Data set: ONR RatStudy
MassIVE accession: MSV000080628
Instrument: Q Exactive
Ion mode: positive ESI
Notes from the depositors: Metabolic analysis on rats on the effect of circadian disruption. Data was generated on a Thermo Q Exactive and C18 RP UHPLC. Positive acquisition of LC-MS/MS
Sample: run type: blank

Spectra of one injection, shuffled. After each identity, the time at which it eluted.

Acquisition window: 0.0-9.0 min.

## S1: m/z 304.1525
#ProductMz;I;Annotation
182.1175;100;C10H16NO2+ (loss of C5H7NaO2)
304.1535;59;C15H23NNaO4+ (precursor)
253.8804;41;
90.9768;20;
235.0631;17;
197.8910;15;
111.1168;13;C8H15+ (loss of C7H8NNaO4)
82.0654;13;C5H8N+
183.1216;13;
105.0337;10;C7H5O+ (loss of C8H18NNaO3)
215.9017;10;
226.8934;9;
276.8966;9;
239.9712;8;
191.0357;7;
217.0522;7;
150.0919;7;C9H12NO+ (loss of C6H11NaO3)
256.8826;6;
281.8741;4;
84.9600;4;
208.8827;4;
258.8826;3;
235.8699;3;
## S2: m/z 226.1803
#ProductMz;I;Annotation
226.1802;100;C13H24NO2+ (precursor)
180.1748;59;C12H22N+ (loss of CH2O2)
161.9696;55;
113.9637;39;
163.1482;38;C12H19+ (loss of CH5NO2)
117.9798;32;
83.0856;29;C6H11+ (loss of C7H13NO2)
81.0700;28;C6H9+ (loss of C7H15NO2)
95.0854;27;C7H11+ (loss of C6H13NO2)
107.0858;24;C8H11+ (loss of C5H13NO2)
121.1013;23;C9H13+ (loss of C4H11NO2)
159.9694;22;
185.1148;21;
97.1012;21;C7H13+ (loss of C6H11NO2)
160.9712;19;
141.9590;18;
142.9611;17;
69.0702;17;C5H9+ (loss of C8H15NO2)
93.0699;16;C7H9+ (loss of C6H15NO2)
162.0073;15;
114.9562;14;
131.9743;14;
143.9582;14;
115.9642;13;
109.1011;12;C8H13+ (loss of C5H11NO2)
114.9651;12;
181.1585;11;C12H21O+ (loss of CH3NO)
84.9597;10;
57.0704;10;C4H9+ (loss of C9H15NO2)
116.9717;10;
181.1780;9;
111.0803;9;C7H11O+ (loss of C6H13NO)
55.0547;9;C4H7+ (loss of C9H17NO2)
198.1847;9;C12H24NO+ (loss of CO)
105.0335;9;C7H5O+ (loss of C6H19NO)
161.9448;9;
## S3: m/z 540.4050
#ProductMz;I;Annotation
89.0598;100;C4H9O2+
73.0287;76;C3H5O2+
133.0859;43;C6H13O3+
57.0704;36;C4H9+
71.0859;33;C5H11+
85.1013;24;C6H13+
327.2008;15;C14H31O8+
177.1121;14;C8H17O4+
59.0496;12;C3H7O+
87.0442;11;C4H7O2+
283.2830;11;
117.0909;7;C6H13O2+
284.2855;7;
73.0650;7;C4H9O+
447.3461;6;
540.4100;5;C27H58NO9+ (precursor)
97.1013;4;C7H13+
99.1169;4;C7H15+
221.1385;4;C10H21O5+
## S4: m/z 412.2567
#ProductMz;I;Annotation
185.1535;100;C11H21O2+
155.1431;73;C10H19O+
103.0389;60;C4H7O3+
69.0703;23;C5H9+
123.1168;22;C9H15+
215.1638;20;C12H23O3+ (loss of C6H15NO6)
83.0856;16;C6H11+
203.1640;16;C11H23O3+
186.1567;15;
81.0701;14;C6H9+
57.0704;12;C4H9+
173.1540;12;C10H21O2+
71.0858;10;C5H11+
109.1014;9;C8H13+
217.1224;5;C14H17O2+ (loss of C4H21NO7)
95.0856;5;C7H11+
125.1326;4;C9H17+
61.0289;4;C2H5O2+
99.0804;4;C6H11O+
89.0598;4;C4H9O2+
377.3436;4;
156.1475;4;
156.1367;4;
97.1014;3;
371.1610;3;
233.1738;3;
## S5: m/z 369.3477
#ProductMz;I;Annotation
86.0602;100;C4H8NO+
103.0866;59;C4H11N2O+
85.0762;37;C4H9N2+
111.1169;17;C8H15+
69.0702;16;C5H9+
310.3073;14;
57.0704;13;C4H9+
309.3246;12;C20H41N2+ (loss of C2H4O2)
87.0443;12;C4H7O2+
369.3478;12;C22H45N2O2+ (precursor)
71.0858;11;C5H11+
95.0855;10;C7H11+
73.0287;9;C3H5O2+
89.0597;9;
335.2935;7;
60.0813;7;C3H10N+
81.0700;6;C6H9+
324.3270;4;
123.1168;4;
109.1014;3;
59.0496;3;
## S6: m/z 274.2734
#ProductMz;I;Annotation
274.2739;100;C16H36NO2+ (precursor)
230.2474;10;C14H32NO+ (loss of C2H4O)
88.0759;8;C4H10NO+ (loss of C12H26O)
251.9253;4;
256.2625;3;C16H34NO+ (loss of H2O)
57.0703;3;C4H9+
70.0654;3;C4H8N+
228.9092;2;
254.0773;2;
106.0863;2;C4H12NO2+ (loss of C12H24)
71.0858;2;C5H11+
113.9635;2;
59.0594;1;
## S7: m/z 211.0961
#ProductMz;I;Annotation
105.0336;100;C7H5O+ (loss of C4H10O3)
149.0599;75;C9H9O2+ (loss of C2H6O2)
193.9302;74;
188.9221;70;
123.0805;36;C8H11O+ (loss of C3H4O3)
165.0909;36;C10H13O2+ (loss of CH2O2)
109.1012;35;C8H13+ (loss of C3H2O4)
95.0856;34;C7H11+ (loss of C4H4O4)
151.0754;33;C9H11O2+ (loss of C2H4O2)
81.0701;30;C6H9+ (loss of C5H6O4)
192.1005;29;
211.0957;26;C11H15O4+ (precursor)
109.0650;24;C7H9O+ (loss of C4H6O3)
113.9637;24;
105.0701;22;C8H9+ (loss of C3H6O4)
193.1228;21;
206.9314;20;
107.0855;19;C8H11+ (loss of C3H4O4)
119.0856;19;C9H11+ (loss of C2H4O4)
133.1010;19;C10H13+ (loss of CH2O4)
186.9660;19;
57.0705;19;C4H9+ (loss of C7H6O4)
193.0857;19;C11H13O3+ (loss of H2O)
151.0391;16;C8H7O3+ (loss of C3H8O)
99.0442;16;C5H7O2+ (loss of C6H8O2)
121.1011;15;C9H13+ (loss of C2H2O4)
165.1274;10;
195.1223;9;
186.9196;9;
137.0963;9;C9H13O+ (loss of C2H2O3)
95.0493;9;C6H7O+ (loss of C5H8O3)
93.0697;9;C7H9+ (loss of C4H6O4)
166.0867;9;
69.0703;9;C5H9+ (loss of C6H6O4)
147.0801;8;C10H11O+ (loss of CH2O2 + H2O)
187.9210;8;
## S8: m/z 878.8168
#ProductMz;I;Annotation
95.0856;100;C7H11+
577.5190;100;C37H69O4+
57.0703;98;C4H9+
579.5366;88;C37H71O4+
605.5506;83;C39H73O4+
81.0700;78;C6H9+
83.0856;69;C6H11+
71.0858;69;C5H11+
109.1011;54;C8H13+
85.1012;52;C6H13+
69.0701;52;C5H9+
97.1013;47;C7H13+
67.0545;43;C5H7+
578.5236;28;
580.5400;24;
265.2529;24;C18H33O+
606.5543;24;
123.1166;14;C9H15+
121.1012;13;C9H13+
55.0548;13;C4H7+
111.1167;11;C8H15+
135.1166;10;C10H15+
86.1050;8;
216.1462;7;
151.1479;7;C11H19+
91.9241;7;
646.4589;7;
149.1330;7;C11H17+
373.8195;7;
72.0892;7;
447.3449;6;C28H47O4+
178.9321;6;
251.2690;6;
## S9: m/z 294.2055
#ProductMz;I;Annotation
221.1173;100;C13H17O3+ (loss of C4H11N)
149.0234;92;C8H5O3+ (loss of C9H23N)
90.9768;62;
80.9480;43;
57.0704;40;C4H9+
203.1065;35;
161.0961;28;C11H13O+ (loss of C6H15NO2)
71.0857;26;C5H11+
95.0854;26;C7H11+ (loss of C10H17NO3)
81.0701;22;C6H9+
277.2151;12;
109.1012;10;C8H13+ (loss of C9H15NO3)
158.9637;10;
179.1426;10;C12H19O+ (loss of C5H9NO2)
93.0696;9;C7H9+
165.0547;8;C9H9O3+ (loss of C8H19N)
277.1795;8;C17H25O3+ (loss of NH3)
222.1222;8;
159.1173;8;C12H15+ (loss of C5H13NO3)
204.1091;7;
161.1329;7;C12H17+ (loss of C5H11NO3)
212.8961;7;
79.0545;7;C6H7+
121.1005;7;C9H13+ (loss of C8H15NO3)
294.2080;7;C17H28NO3+ (precursor)
95.0492;6;C6H7O+ (loss of C11H21NO2)
119.0860;6;C9H11+ (loss of C8H17NO3)
107.0856;5;C8H11+ (loss of C9H17NO3)
145.1005;5;C11H13+ (loss of C6H15NO3)
151.1115;5;C10H15O+ (loss of C7H13NO2)
97.0644;5;C6H9O+ (loss of C11H19NO2)
69.0703;5;C5H9+
101.0596;5;C5H9O2+ (loss of C12H19NO)
67.0546;5;C5H7+
58.0739;4;
## S10: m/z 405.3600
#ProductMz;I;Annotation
89.0598;100;
87.0441;94;C4H7O2+
85.1014;44;C6H13+
71.0859;41;C5H11+
57.0703;41;C4H9+
133.0858;30;
195.1227;29;C8H19O5+
283.2621;23;
59.0497;10;C3H7O+
73.0287;9;C3H5O2+
107.0706;8;C4H11O3+
151.0965;8;C6H15O4+
109.1013;7;C8H13+
117.0912;6;C6H13O2+
115.0754;6;C6H11O2+
244.2548;6;
101.0596;6;C5H9O2+
266.8848;5;
81.0697;5;C6H9+
111.1167;5;C8H15+
223.9624;4;
220.9045;4;
57.0340;4;C3H5O+
## S11: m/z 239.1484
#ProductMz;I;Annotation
89.0598;100;C4H9O2+ (loss of C6H14O4)
133.0860;41;C6H13O3+ (loss of C4H10O3)
195.1227;31;C8H19O5+ (loss of C2H4O)
73.0288;27;C3H5O2+ (loss of C7H18O4)
103.0752;9;C5H11O2+ (loss of C5H12O4)
239.1487;7;C10H23O6+ (precursor)
198.1856;7;
59.0497;7;C3H7O+ (loss of C7H16O5)
177.1124;5;C8H17O4+ (loss of C2H6O2)
223.1176;5;C9H19O6+ (loss of CH4)
87.0441;4;C4H7O2+ (loss of C6H16O4)
90.0630;4;
## S12: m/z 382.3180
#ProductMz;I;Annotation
89.0598;100;C4H9O2+
90.9768;54;
133.0862;53;C6H13O3+
71.0858;40;C5H11+
365.2898;39;C19H41O6+ (loss of NH3)
57.0705;25;C4H9+
85.1013;22;C6H13+
145.0424;15;
233.1903;13;
69.0451;10;
74.0603;9;
239.1477;9;C10H23O6+ (loss of C9H21N)
83.0854;9;C6H11+
129.0479;8;
155.1417;7;
185.1532;7;C11H21O2+ (loss of C8H23NO4)
87.0442;7;C4H7O2+
323.3728;7;
344.0471;7;
59.0498;6;C3H7O+
212.1361;6;
109.1013;6;C8H13+
## S13: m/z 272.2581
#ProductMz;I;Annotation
62.0605;100;C2H8NO+
72.0447;28;C3H6NO+
57.0704;26;C4H9+
272.2589;24;C16H34NO2+ (precursor)
95.0857;23;C7H11+ (loss of C9H23NO2)
109.1012;19;C8H13+ (loss of C8H21NO2)
69.0703;18;C5H9+
81.0701;16;C6H9+ (loss of C10H25NO2)
83.0856;14;C6H11+ (loss of C10H23NO2)
71.0858;13;C5H11+
254.2480;13;C16H32NO+ (loss of H2O)
123.1170;12;C9H15+ (loss of C7H19NO2)
255.2312;10;C16H31O2+ (loss of NH3)
97.1014;6;C7H13+ (loss of C9H21NO2)
67.0545;5;C5H7+
85.1012;5;C6H13+ (loss of C10H21NO2)
195.1376;5;
217.1950;4;
111.1167;4;C8H15+ (loss of C8H19NO2)
230.2479;4;
121.1013;4;
96.0889;4;
93.0700;4;
90.0551;3;
127.1117;3;
235.2051;3;
137.1320;3;
## S14: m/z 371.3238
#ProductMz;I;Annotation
268.2633;100;C17H34NO+ (loss of C4H9NO2)
269.2663;17;
111.0442;15;C6H7O2+
147.0653;15;
129.0548;14;C6H9O3+
124.0868;9;
101.0597;9;C5H9O2+
91.0577;7;
71.0859;6;C5H11+
57.0704;5;C4H9+
285.0092;5;
## S15: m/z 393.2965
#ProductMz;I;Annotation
393.2976;100;C22H42NaO4+ (precursor)
89.0598;37;
149.0236;28;
133.0861;23;
195.1229;21;
73.0287;17;C3H5O2+
57.0704;17;C4H9+
71.0859;14;C5H11+
371.1874;13;
150.0268;7;
353.1772;6;
163.0968;4;C7H15O4+
85.1014;4;C6H13+
90.9763;3;
142.9388;3;
86.9746;3;
73.9519;3;
## S16: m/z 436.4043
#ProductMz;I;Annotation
89.0598;100;
71.0858;68;C5H11+
57.0704;67;C4H9+
85.1013;45;C6H13+
133.0857;37;
73.0287;35;C3H5O2+
59.0496;28;C3H7O+
195.1232;28;C8H19O5+
419.3725;21;C24H51O5+ (loss of NH3)
197.1283;16;
87.0441;14;C4H7O2+
117.0908;13;C6H13O2+
177.1121;11;
285.2792;5;
420.3744;5;
151.0966;4;C6H15O4+
99.1168;4;
180.1009;3;
107.0699;3;
69.0702;3;
## S17: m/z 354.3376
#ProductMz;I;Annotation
97.1012;100;C7H13+
83.0857;95;C6H11+
69.0702;89;C5H9+
95.0856;87;C7H11+
81.0701;79;C6H9+
109.1012;63;C8H13+
111.1168;49;C8H15+
319.2992;49;C22H39O+ (loss of H2O + NH3)
57.0704;49;C4H9+
71.0859;36;C5H11+
55.0548;31;C4H7+
123.1168;31;C9H15+
121.1011;31;C9H13+
67.0547;28;C5H7+
135.1168;24;C10H15+
301.2885;22;
175.1482;21;
133.1011;20;
147.1170;19;
85.1013;19;C6H13+
161.1326;18;
125.1325;17;C9H17+
149.1326;16;C11H17+
107.0854;16;C8H11+
336.3283;16;
71.0606;16;
93.0699;15;C7H9+
137.1325;15;C10H17+
111.0807;14;C7H11O+
119.0856;13;
97.0648;13;C6H9O+
354.3360;12;C22H44NO2+ (precursor)
320.3028;12;
125.0962;12;C8H13O+
189.1635;12;
212.2014;11;C13H26NO+ (loss of C9H18O)

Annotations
S1 (304.1525): The ion is C15H23NNaO4+. Another ion of the same compound would help confirm this. RT 2.6 min.
S2 (226.1803): The ion is C13H24NO2+. RT 3.7 min.
Possible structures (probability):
- 13-amino-13-oxotridecanoic acid, NC(=O)CCCCCCCCCCCC(=O)O as [M+H-H2O]+ (in silico) (0.09)
- azacyclotetradecane-2,14-dione, O=C1CCCCCCCCCCCC(=O)N1 as [M+H]+ (0.05)
- something else (0.86)
S3 (540.4050): Ion C27H58NO9+, likely [M+NH4]+ of C27H54O9; structure open. RT 5.6 min.
Possible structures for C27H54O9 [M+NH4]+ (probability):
- CCCCCCCCCCCCOCCOCCOCCOCCOCCOCCOCCOC=O (in silico) (0.18)
- something else (0.82)
S4 (412.2567): Ion C18H38NO9+, likely [M+NH4]+ of C18H34O9; structure open. RT 5.7 min.
S5 (369.3477): Ion C22H45N2O2+, likely [M+H]+ of C22H44N2O2; structure open. RT 5.7 min.
Possible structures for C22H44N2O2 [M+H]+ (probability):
- CCCCCCCCCCCCCCCCCC(=O)NCCNC(C)=O (in silico) (0.17)
- something else (0.83)
S6 (274.2734): Ion C16H36NO2+, likely [M+H]+ of C16H35NO2; structure open. RT 5.1 min.
Possible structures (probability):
- Lauryldiethanolamine, CCCCCCCCCCCCN(CCO)CCO as [M+H]+ (0.39)
- Palmitic acid, CCCCCCCCCCCCCCCC(=O)O as [M+NH4]+ (0.19)
- something else (0.42)
S7 (211.0961): The ion is C11H15O4+. RT 0.2 min.
S8 (878.8168): triacylglycerol; TG 52:1; C55H104O6; [M+NH4]+. RT 6.5 min.
S9 (294.2055): The ion is C17H28NO3+. RT 5.3 min.
S10 (405.3600): Ion C23H49O5+, likely [M+H]+ of C23H48O5; structure open. RT 5.8 min.
Possible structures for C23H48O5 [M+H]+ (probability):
- 2-[2-[2-(2-pentadecoxyethoxy)ethoxy]ethoxy]ethanol, CCCCCCCCCCCCCCCOCCOCCOCCOCCO (0.30)
- CC(C)CCCC(C)CCCC(C)CCOCCOCCOCCOCCO (0.04)
- something else (0.66)
S11 (239.1484): The ion is C10H23O6+. Likely class: Organooxygen compounds. May be an in-source fragment. RT 5.7 min.
S12 (382.3180): Ion C19H44NO6+, likely [M+NH4]+ of C19H40O6; structure open. Likely class: Organooxygen compounds. RT 5.0 min.
Possible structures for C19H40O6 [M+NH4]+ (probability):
- 3,6,9,12,15-Pentaoxatetracosan-1-ol, CCCCCCCCCOCCOCCOCCOCCOCCO (0.51)
- CCC(C)CCCCCOCCOCCOCCOCCOCCO (0.05)
- CC(C)CCCCCCOCCOCCOCCOCCOCCO (0.04)
- CCCCCC(C)CCOCCOCCOCCOCCOCCO (0.04)
- CCCCCCC(C)COCCOCCOCCOCCOCCO (0.03)
- something else (0.33)
S13 (272.2581): Lipid: NAE 14:0 (C16H33NO2, [M+H]+). RT 5.3 min.
S14 (371.3238): The ion is C21H43N2O3+. RT 4.8 min.
S15 (393.2965): Ion C22H42NaO4+, likely [M+Na]+ of C22H42O4; structure open. RT 5.4 min.
Possible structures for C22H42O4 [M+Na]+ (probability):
- Dioctyl adipate, CCCCCCCCOC(=O)CCCCC(=O)OCCCCCCCC (0.13)
- bis(6-methylheptyl) hexanedioate, CC(C)CCCCCOC(=O)CCCCC(=O)OCCCCCC(C)C (0.04)
- 1-O-butyl 10-O-octyl decanedioate, CCCCCCCCOC(=O)CCCCCCCCC(=O)OCCCC (0.03)
- Di(2-ethylhexyl) adipate, CCCCC(CC)COC(=O)CCCCC(=O)OCC(CC)CCCC (0.03)
- something else (0.77)
S16 (436.4043): Ion C24H54NO5+, likely [M+NH4]+ of C24H50O5; structure open. Likely class: Organooxygen compounds. RT 5.9 min.
Possible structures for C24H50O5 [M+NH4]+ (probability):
- 2-[2-[2-(2-hexadecoxyethoxy)ethoxy]ethoxy]ethanol, CCCCCCCCCCCCCCCCOCCOCCOCCOCCO (0.43)
- something else (0.57)
S17 (354.3376): Level 3: related to FA 22:1 amide, with +O (+15.9949 Da). Ion C22H44NO2+, neutral C22H43NO2. Probably an extra oxygen (hydroxylated or oxidized form); the site is not known. The formula is firmer than the structure. RT 5.7 min.
